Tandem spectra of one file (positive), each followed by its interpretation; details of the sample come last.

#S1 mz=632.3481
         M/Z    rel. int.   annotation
     86.0967            6    C5H12N+
    124.9993            3
    146.9809           12 C2H5NaO4P+
    184.0716          100
    185.0769            4
    211.0941            2
    317.0386            3
    427.2999            3
    448.3053            2
    449.2843           48
    450.2857           14
    451.2913            2
    478.3205            3
    573.2744           41 C26H47NaO10P+
    574.2788           10
    575.2705            3
    630.3627            4
    632.3541           27  precursor
Assignment: Composition C29H56NNaO10P+; not identified further. Likely class: Glycerophospholipids. Observed at 6.6 min.

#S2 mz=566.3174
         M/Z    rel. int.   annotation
     86.0950           11    C5H12N+
     98.9845            4
    104.1070           45   C5H14NO+
    146.9779            9
    184.0719          100
    185.0744            6
    507.2432           34 C25H41NaO7P+
    508.2454           10
    566.3198            9  precursor
Assignment: Composition C28H50NNaO7P+; not identified further. Likely class: Glycerophospholipids. Observed at 6.3 min.

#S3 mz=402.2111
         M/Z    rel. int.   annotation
    101.0185            5
    123.1163           13     C9H15+
    145.0509           15   C9H7NO+•
    202.1069          100  C9H16NO4+
    203.1091           10
    228.1202            6 C11H18NO4+
    402.2147           12  precursor
Assignment: C19H32NO8+; most likely C19H31NO8 as [M+H]+. No structure assigned. Likely class: Carboxylic acids and derivatives. Observed at 2.3 min.
Chance of each structure for C19H31NO8 [M+H]+: 22% CC1(C)CC(OC(=O)CCC(=O)O)CC(C)(C)N1CCOC(=O)CCC(=O)O (in silico) | 78% none of these

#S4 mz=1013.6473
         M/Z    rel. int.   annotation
    104.1071           44   C5H14NO+
    184.0716           90
    185.0715            5
    459.2448           41
    460.2519           11
    478.3226           10
    496.3361           90
    497.3419           12
    518.3187          100
    519.3224           19
    520.3202            4
    522.3517           33
    523.3520            5
    544.3293           12
   1013.6360           11
Assignment: Composition C48H100N2NaO14P2+; not identified further. Likely class: Glycerophospholipids. Observed at 6.5 min.

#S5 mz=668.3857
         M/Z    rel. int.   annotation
     86.0959            5    C5H12N+
    146.9805           21 C2H5NaO4P+
    164.9889            3
    184.0710          100
    185.0736            7
    341.3041            3
    463.3370            3
    485.3184           45
    486.3228           15
    487.3289            7
    489.3447            2
    609.3106           33 C30H51NaO9P+
    610.3140            8
    611.3210            7
    613.3401            4 C30H55NaO9P+
    665.4366            3
    666.3896            5
    668.3838           18  precursor
Assignment: Composition C33H60NNaO9P+; not identified further. Likely class: Glycerophospholipids. Observed at 7.1 min.

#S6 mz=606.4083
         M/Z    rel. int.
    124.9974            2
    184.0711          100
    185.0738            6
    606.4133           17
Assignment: Composition C31H61NO8P+; not identified further. Likely class: Glycerophospholipids. Observed at 7.1 min.

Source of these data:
Organism or sample type: Mus musculus
Mass spectrometer: impact
Preparation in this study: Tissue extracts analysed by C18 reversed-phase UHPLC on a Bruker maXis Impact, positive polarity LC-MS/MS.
Sample metadata: method: C18 RP-UHPLC positive maXis Impact; material: uterus
